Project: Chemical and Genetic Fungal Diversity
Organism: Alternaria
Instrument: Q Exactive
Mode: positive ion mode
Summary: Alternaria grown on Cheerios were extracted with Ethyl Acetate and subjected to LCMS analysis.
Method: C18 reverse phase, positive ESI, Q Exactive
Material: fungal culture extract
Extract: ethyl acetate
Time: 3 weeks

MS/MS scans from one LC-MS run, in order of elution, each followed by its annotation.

spec = Spectrum(spectrum=1, selected_ion_mz=169.1225, charge_state="1+", rt_sec=217, mass=np.array([67.054,81.070,83.049,91.054,93.070,95.086,105.070,107.086,109.101,110.105,123.081,123.117,125.060,133.101,134.105,141.055,143.070,151.112,152.070,152.115,153.055,169.122]), abundance=np.array([8,13,4,12,8,3,15,27,56,4,5,14,8,100,8,4,6,61,4,5,12,9]), ion=["C5H7+ loss of C5H10O2","C6H9+ loss of C4H8O2","","C7H7+ loss of C3H10O2","C7H9+ loss of C3H8O2","","C8H9+ loss of C2H8O2","C8H11+ loss of C2H6O2","C8H13+ loss of C2H4O2","","C8H11O+ loss of C2H6O","C9H15+ loss of CH2O2","C7H9O2+ loss of C3H8","C10H13+ loss of 2 H2O","","","","C10H15O+ loss of H2O","","","","precursor"])
Assignment: The ion is C10H17O2+. Class: Lactones. Estimated probability 1.00.

spec = Spectrum(spectrum=2, selected_ion_mz=265.0710, charge_state="1+", rt_sec=218, mass=np.array([147.080,163.075,175.075,176.079,191.070,192.074,201.055,203.070,204.074,219.065,220.069,221.081,247.060,248.064,265.071]), abundance=np.array([4,5,70,4,56,5,3,97,7,100,12,10,60,6,64]), ion=["C10H11O+ loss of C3H2O5","C10H11O2+ loss of C3H2O4","C11H11O2+ loss of C2H2O4","","C11H11O3+ loss of C2H2O3","","","C12H11O3+ loss of CH2O3","","C12H11O4+ loss of CH2O2","","C12H13O4+ loss of CO2","C13H11O5+ loss of H2O","","precursor"])
Assignment: C13H13O6+; most likely C13H12O6 as [M+H]+. No structure assigned. Estimated probability 0.95.
Structure candidates for C13H12O6 [M+H]+, most likely first: COc1cc(O)c2c(c1)C1OC(=O)CC1(C)OC2=O: 0.26; none of these: 0.74

spec = Spectrum(spectrum=3, selected_ion_mz=295.1177, charge_state="1+", rt_sec=218, mass=np.array([55.018,69.034,177.055,189.091,193.050,203.107,205.086,207.065,213.091,215.107,217.086,219.065,229.086,231.102,233.117,241.086,242.090,259.097,260.100,277.107,278.109,295.118]), abundance=np.array([7,14,5,6,5,13,15,4,9,22,19,4,5,23,4,51,4,100,10,35,4,39]), ion=["C3H3O+","C4H5O+","C10H9O3+ loss of C5H10O3","C12H13O2+ loss of C3H6O4","C10H9O4+ loss of C5H10O2","C13H15O2+ loss of C2H4O4","C12H13O3+ loss of C3H6O3","","C14H13O2+ loss of CH6O4","C14H15O2+ loss of CH4O4","C13H13O3+ loss of C2H6O3","C12H11O4+ loss of C3H8O2","C14H13O3+ loss of CH6O3","C14H15O3+ loss of CH2O2 + H2O","C14H17O3+ loss of CH2O3","C15H13O3+ loss of 3 H2O","","C15H15O4+ loss of 2 H2O","","C15H17O5+ loss of H2O","","precursor"])
Assignment: C15H19O6+; most likely C15H18O6 as [M+H]+. No structure assigned. Estimated probability 0.98.
Structure candidates for C15H18O6 [M+H]+, most likely first: COc1cc(O)c2c(c1)C1CC(O)C(O)CC1(C)OC2=O: 0.29; Scytalol A, COc1cc(O)c2c(c1)C(O)C1CC(C)(O)OCC1C2=O: 0.03; none of these: 0.68

spec = Spectrum(spectrum=4, selected_ion_mz=243.0656, charge_state="1+", rt_sec=219, mass=np.array([146.031,155.036,159.080,164.041,177.031,183.044,184.052,187.076,196.134,197.131,199.026,199.075,200.047,208.031,211.038,213.055,215.070,216.074,222.042,229.050,233.081,243.065]), abundance=np.array([1,7,2,3,2,1,2,13,1,1,6,2,1,2,1,1,19,1,1,2,3,100]), ion=["","","C11H11O+ loss of C3O3","","","C12H7O2+ loss of C2H4O2","C12H8O2+•","C12H11O2+ loss of C2O2","","","","C13H11O2+ loss of CO2","","","","C13H9O3+ loss of CH2O","C13H11O3+ loss of CO","","","C13H9O4+ loss of CH2","","precursor"])
Assignment: The ion is C14H11O4+. Estimated probability 1.00.

spec = Spectrum(spectrum=5, selected_ion_mz=408.1080, charge_state="1+", rt_sec=219, mass=np.array([231.065,279.089,390.097,391.100,408.108]), abundance=np.array([5,5,100,18,40]), ion=["C13H11O4+ loss of C9H7NO3","","C22H16NO6+ loss of H2O","","precursor"])
Assignment: Ion formula probably C22H18NO7+. Estimated probability 0.68.

spec = Spectrum(spectrum=6, selected_ion_mz=247.0602, charge_state="1+", rt_sec=219, mass=np.array([151.039,163.075,175.075,176.079,177.055,191.070,192.074,201.055,203.070,204.074,219.065,220.069,229.050,247.060]), abundance=np.array([7,13,97,5,5,80,5,7,53,3,100,7,3,32]), ion=["C8H7O3+ loss of C5H4O2","C10H11O2+ loss of C3O3","C11H11O2+ loss of C2O3","","C10H9O3+ loss of C3H2O2","C11H11O3+ loss of C2O2","","C12H9O3+ loss of CH2O2","C12H11O3+ loss of CO2","","C12H11O4+ loss of CO","","","precursor"])
Assignment: The ion is C13H11O5+. Estimated probability 1.00.

spec = Spectrum(spectrum=7, selected_ion_mz=372.2019, charge_state="1+", rt_sec=220, mass=np.array([72.081,129.055,147.065,160.076,161.096,177.128,179.107,206.081,218.139,221.117,225.160,246.134,253.155,283.133,301.144,319.154,327.169,337.165,344.113,345.202,353.152,355.188]), abundance=np.array([37,33,34,38,58,43,67,36,33,42,90,36,73,56,82,100,48,71,30,71,37,30]), ion=["","C6H9O3+","C6H11O4+","C10H10NO+","C11H13O+","C12H17O+ loss of C6H13NO6","C11H15O2+ loss of C7H15NO5","","C10H20NO4+ loss of C8H10O3","C13H17O3+ loss of C5H13NO4","","C11H20NO5+ loss of C7H10O2","","C18H19O3+ loss of H11NO4","C18H21O4+ loss of H9NO3","C18H23O5+ loss of 2 H2O + NH3","","C18H25O6+ loss of H2O + NH3","","","",""])
Assignment: The ion is C18H30NO7+. Estimated probability 1.00.

spec = Spectrum(spectrum=8, selected_ion_mz=435.2354, charge_state="1+", rt_sec=221, mass=np.array([118.032,120.081,147.059,148.068,211.058,247.167,261.183,263.162,305.173,319.027,329.209,331.188,332.193,375.214,385.198,391.210,403.209,404.212,417.183,417.230,418.235,435.238]), abundance=np.array([1,1,2,1,3,2,2,1,2,1,1,4,1,2,1,1,13,2,1,5,1,100]), ion=["","","","","C8H12NaO5+","C14H24NaO2+ loss of C8H12O5","C15H26NaO2+ loss of C7H10O5","C14H24NaO3+ loss of C8H12O4","C16H26NaO4+ loss of C6H10O3","","C19H30NaO3+ loss of C3H6O4","C18H28NaO4+ loss of C4H8O3","","C20H32NaO5+ loss of C2H4O2","","C20H32NaO6+ loss of C2H4O","C21H32NaO6+ loss of CH4O","","","","","precursor"])
Assignment: C22H36NaO7+; most likely C22H36O7 as [M+Na]+. No structure assigned. Estimated probability 0.97.

spec = Spectrum(spectrum=9, selected_ion_mz=340.1028, charge_state="1+", rt_sec=221, mass=np.array([123.044,163.112,181.122,191.070,213.055,217.086,219.065,243.065,245.044,259.060,261.076,262.079,263.055,269.045,285.149,287.055,303.160,305.066,306.069,321.170,323.076]), abundance=np.array([3,3,3,6,6,5,46,17,9,5,100,8,34,16,4,6,4,63,7,6,11]), ion=["","","","C11H11O3+ loss of C4H7NO5","C13H9O3+ loss of C2H9NO5","C13H13O3+ loss of C2H5NO5","C12H11O4+ loss of C3H7NO4","C14H11O4+ loss of CH7NO4","C13H9O5+ loss of C2H9NO3","C14H11O5+ loss of CH7NO3","C14H13O5+ loss of CH5NO3","","C13H11O6+ loss of C2H7NO2","C15H9O5+ loss of H9NO3","","C15H11O6+ loss of 2 H2O + NH3","","C15H13O7+ loss of H2O + NH3","","","C15H15O8+ loss of NH3"])
Assignment: C15H18NO8+; most likely C15H14O8 as [M+NH4]+. No structure assigned. Estimated probability 0.99.
Structure candidates for C15H14O8 [M+NH4]+, most likely first: COc1cc(O)c(C(=O)O)c(C2=CC(=O)OC2(C)CC(=O)O)c1: 0.30; COc1cc(O)c2c(c1)C1(CC(=O)O)OC(=O)CC1(C)OC2=O: 0.16; COc1cc(O)c2c(c1)C(=CC(=O)O)C(C)(CC(=O)O)OC2=O: 0.14; COc1cc(O)c2c(c1)C1(CC(=O)OC1(C)CC(=O)O)OC2=O: 0.06; none of these: 0.34

spec = Spectrum(spectrum=10, selected_ion_mz=421.2197, charge_state="1+", rt_sec=222, mass=np.array([57.070,86.060,151.039,247.167,261.183,305.172,319.151,319.188,320.048,331.188,357.116,357.167,363.109,379.053,385.162,385.201,402.196,403.170,403.210,404.174,404.213,421.222]), abundance=np.array([1,1,1,1,3,2,1,4,1,1,1,1,1,2,4,1,2,7,19,1,3,100]), ion=["C4H9+","","C8H7O3+","C14H24NaO2+ loss of C7H10O5","C15H26NaO2+ loss of C6H8O5","C16H26NaO4+ loss of C5H8O3","C16H24NaO5+ loss of C5H10O2","C17H28NaO4+ loss of C4H6O3","","C18H28NaO4+ loss of C3H6O3","","","","","","","","","C21H32NaO6+ loss of H2O","","","precursor"])
Assignment: C21H34NaO7+; most likely C21H34O7 as [M+Na]+. No structure assigned. Estimated probability 0.95.

spec = Spectrum(spectrum=11, selected_ion_mz=345.2063, charge_state="1+", rt_sec=222, mass=np.array([81.070,95.049,107.086,109.101,121.101,123.044,123.080,141.055,145.101,147.117,157.101,159.117,185.133,186.055,187.148,203.107,221.116,261.076,271.133,309.185,327.196,345.206]), abundance=np.array([22,35,23,44,18,38,17,32,58,28,17,26,17,16,64,17,34,17,19,30,90,100]), ion=["C6H9+","C6H7O+","C8H11+","C8H13+","C9H13+","C7H7O2+","C8H11O+","C7H9O3+","C11H13+","C11H15+ loss of C10H14O4","C12H13+ loss of C9H16O4","C12H15+ loss of C9H14O4","C14H17+ loss of C7H12O4","","C14H19+ loss of C7H10O4","C13H15O2+ loss of C8H14O2","C13H17O3+ loss of C8H12O","","C17H19O3+ loss of C4H10O","C21H25O2+ loss of 2 H2O","C21H27O3+ loss of H2O","precursor"])
Assignment: The ion is C21H29O4+. Estimated probability 1.00.

spec = Spectrum(spectrum=12, selected_ion_mz=358.2591, charge_state="1+", rt_sec=222, mass=np.array([81.070,84.081,85.065,101.023,102.091,111.005,123.117,141.055,144.066,145.050,145.101,148.039,184.170,187.148,201.112,203.106,218.139,258.170,259.173,313.216,331.227,358.259]), abundance=np.array([3,4,5,10,4,3,4,2,3,5,3,4,3,2,9,2,17,70,7,3,2,100]), ion=["C6H9+","C5H10N+","C5H9O+","C4H5O3+","C5H12NO+","","C9H15+","","","C6H9O4+","","C8H6NO2+","C11H22NO+ loss of C8H14O4","","C10H17O4+ loss of C9H19NO","","C10H20NO4+ loss of C9H16O","C13H24NO4+ loss of C6H12O","","","","precursor"])
Assignment: C19H36NO5+; most likely C19H35NO5 as [M+H]+. No structure assigned. Estimated probability 0.97.
Structure candidates for C19H35NO5 [M+H]+, most likely first: CCCCOC(=O)CCC(=O)OCCN1C(C)(C)CC(O)CC1(C)C (in silico): 0.20; CC(C)COC(=O)CCC(=O)OCCN1C(C)(C)CC(O)CC1(C)C (in silico): 0.03; none of these: 0.77

spec = Spectrum(spectrum=13, selected_ion_mz=327.1960, charge_state="1+", rt_sec=223, mass=np.array([81.070,95.049,107.086,123.044,131.086,141.055,145.101,157.017,157.101,159.117,185.133,187.148,207.117,211.112,225.128,235.114,251.143,253.122,271.133,291.174,309.185,327.196]), abundance=np.array([7,12,8,11,7,8,24,9,8,8,15,23,9,8,14,8,8,17,54,9,21,100]), ion=["C6H9+","C6H7O+","C8H11+","C7H7O2+","C10H11+ loss of C11H16O3","C7H9O3+ loss of C14H18","C11H13+ loss of C10H14O3","","C12H13+ loss of C9H14O3","C12H15+ loss of C9H12O3","C14H17+ loss of C7H10O3","C14H19+ loss of C7H8O3","C16H15+ loss of C5H12O3","C15H15O+ loss of C6H12O2","C16H17O+ loss of C5H10O2","","C18H19O+ loss of C3H8O2","C17H17O2+ loss of C4H10O","C17H19O3+ loss of C4H8","C21H23O+ loss of 2 H2O","C21H25O2+ loss of H2O","precursor"])
Assignment: The ion is C21H27O3+. Estimated probability 1.00.

spec = Spectrum(spectrum=14, selected_ion_mz=249.1124, charge_state="1+", rt_sec=223, mass=np.array([56.965,121.029,161.060,167.036,176.041,177.092,185.047,190.062,191.070,194.052,203.107,205.086,206.090,207.065,208.063,213.127,217.050,231.066,231.101,231.137,249.112]), abundance=np.array([1,2,5,2,4,2,7,3,5,1,2,47,3,3,2,2,6,2,6,4,100]), ion=["","C7H5O2+ loss of C7H12O2","C10H9O2+ loss of C4H8O2","","","","","","C11H11O3+ loss of C3H6O","","C13H15O2+ loss of CH2O2","C12H13O3+ loss of C2H4O","","C11H11O4+ loss of C3H6","","","","","C14H15O3+ loss of H2O","","precursor"])
Assignment: C14H17O4+; most likely C14H16O4 as [M+H]+. No structure assigned. Estimated probability 0.92.

spec = Spectrum(spectrum=15, selected_ion_mz=387.2145, charge_state="1+", rt_sec=224, mass=np.array([163.037,211.144,247.167,248.170,369.205,387.214]), abundance=np.array([2,2,43,4,2,100]), ion=["","","C14H24NaO2+ loss of C7H8O3","","C21H30NaO4+ loss of H2O","precursor"])
Assignment: C21H32NaO5+; most likely C21H32O5 as [M+Na]+. No structure assigned. Estimated probability 0.97.
Structure candidates for C21H32O5 [M+Na]+, most likely first: Talarolutin B, CC1CC(=O)C2=C(O1)OC1(C)CCC3C(C)(C)C(O)CC(O)C3(C)C1C2: 0.21; Tricycloalternarene 6a, CC(CCC(O)C(C)(C)O)C1=CCC2(C)OC3=C(CC12)C(=O)CCC3O: 0.11; Tricycloalternarene E, CC(CO)CCCC(C)C1=CCC2(C)OC3=C(CC12O)C(=O)C(O)CC3: 0.11; Tricycloalternarene 6b, CC(CCC(O)C(C)(C)O)C1=CCC2(C)OC3=C(CC12)C(=O)C(O)CC3: 0.08; none of these: 0.49

spec = Spectrum(spectrum=16, selected_ion_mz=330.0434, charge_state="1+", rt_sec=224, mass=np.array([95.049,109.101,123.044,141.055,145.101,147.117,163.073,177.089,189.091,189.164,207.099,254.027,271.030,271.169,274.054,286.053,297.063,302.048,311.200,312.033,315.020,330.043]), abundance=np.array([3,5,4,3,3,4,7,4,5,4,3,4,8,4,6,4,3,6,4,7,25,100]), ion=["C6H7O+","","C7H7O2+","","","","","","","","","C14H8NO2S+ loss of C2H4O3","C14H9NO3S+•","","C14H12NO3S+ loss of C2O2","C15H12NO3S+ loss of CO2","C16H11NO5+•","C15H12NO4S+ loss of CO","","C16H10NO4S+ loss of H2O","C15H9NO5S+•","precursor"])
Assignment: C16H12NO5S+; most likely C16H11NO5S as [M+H]+. No structure assigned. Estimated probability 0.92.

spec = Spectrum(spectrum=17, selected_ion_mz=373.1617, charge_state="1+", rt_sec=225, mass=np.array([85.028,136.039,160.076,177.052,184.076,193.047,194.051,201.089,203.104,206.081,219.099,220.103,313.143,319.155,327.168,355.151,373.162]), abundance=np.array([1,2,1,7,1,13,1,2,5,1,22,2,1,1,2,2,100]), ion=["","","","C8H10NaO3+ loss of C11H16O3","","C8H10NaO4+ loss of C11H16O2","","C11H14NaO2+ loss of C8H12O4","C11H16NaO2+ loss of C8H10O4","","C11H16NaO3+ loss of C8H10O3","","","C18H23O5+ loss of CH3NaO","","C19H24NaO5+ loss of H2O","precursor"])
Assignment: C19H26NaO6+; most likely C19H26O6 as [M+Na]+. No structure assigned. Estimated probability 0.95.

spec = Spectrum(spectrum=18, selected_ion_mz=299.1489, charge_state="1+", rt_sec=226, mass=np.array([97.065,139.039,143.086,147.080,153.055,154.086,161.096,171.080,175.075,179.107,189.091,190.095,199.076,207.102,217.086,221.117,231.102,238.144,249.112,250.116,281.139,299.145]), abundance=np.array([6,10,7,7,12,8,13,14,33,12,86,6,13,17,68,7,7,9,100,10,16,31]), ion=["C6H9O+","C7H7O3+ loss of C8H16O3","C11H11+ loss of C4H12O6","C10H11O+ loss of C5H12O5","C8H9O3+ loss of C7H14O3","","C11H13O+ loss of C4H10O5","C12H11O+ loss of C3H12O5","","C11H15O2+ loss of C4H8O4","C12H13O2+ loss of C3H10O4","","C13H11O2+ loss of C2H12O4","C12H15O3+ loss of C3H8O3","C13H13O3+ loss of C2H10O3","C13H17O3+ loss of C2H6O3","C14H15O3+ loss of CH8O3","","C14H17O4+ loss of CH6O2","","C15H21O5+ loss of H2O",""])
Assignment: Ion formula probably C15H23O6+. Another ion of the same compound would help confirm this. Estimated probability 0.89.

spec = Spectrum(spectrum=19, selected_ion_mz=401.1933, charge_state="1+", rt_sec=226, mass=np.array([86.096,133.101,141.091,151.039,163.037,191.070,217.050,233.081,243.136,244.140,247.130,261.146,262.150,271.059,299.055,329.211,341.139,356.112,383.183,384.144,384.188,401.194]), abundance=np.array([2,1,1,2,4,2,2,3,7,1,1,21,2,1,17,1,3,1,12,1,2,100]), ion=["","","","C8H7O3+","C7H8NaO3+","C11H11O3+","C12H9O4+ loss of C9H21NaO2","C13H13O4+ loss of C8H17NaO2","C14H20NaO2+ loss of C7H10O4","","C13H20NaO3+ loss of C8H10O3","C14H22NaO3+ loss of C7H8O3","","","","","","","C21H28NaO5+ loss of H2O","","","precursor"])
Assignment: C21H30NaO6+; most likely C21H30O6 as [M+Na]+. No structure assigned. Estimated probability 0.92.
Structure candidates for C21H30O6 [M+Na]+, most likely first: CC1CC(=O)C2=C(O1)OC1(C)CCC3(O)C(C)(C)C(O)CC(=O)C3(C)C1C2: 0.06; C=CC1(C)C2CC3=C(OC(C)CC3=O)OC2(C)CCC1(O)C(C)(C)C(=O)O: 0.04; CC1CC(=O)C2=C(O1)OC1(C)C(O)CC3C(C)(C)C(O)CC(=O)C3(C)C1C2: 0.03; none of these: 0.87

spec = Spectrum(spectrum=20, selected_ion_mz=383.2431, charge_state="1+", rt_sec=226, mass=np.array([81.070,95.049,95.086,107.086,109.101,119.086,121.101,123.044,133.101,141.055,145.101,147.117,149.133,187.148,189.164,221.117,243.138,272.068,311.201,329.211,347.222,365.232]), abundance=np.array([26,30,31,43,51,38,65,73,38,53,27,35,43,26,57,27,35,60,34,100,66,50]), ion=["C6H9+","C6H7O+","C7H11+","C8H11+","C8H13+","C9H11+","C9H13+","C7H7O2+","C10H13+","C7H9O3+","C11H13+","C11H15+","C11H17+","C14H19+ loss of C7H16O6","C14H21+ loss of C7H14O6","C13H17O3+ loss of C8H18O3","","","C21H27O2+ loss of H8O4","C21H29O3+ loss of 3 H2O","C21H31O4+ loss of 2 H2O","C21H33O5+ loss of H2O"])
Assignment: The ion is best explained as C21H35O6+.
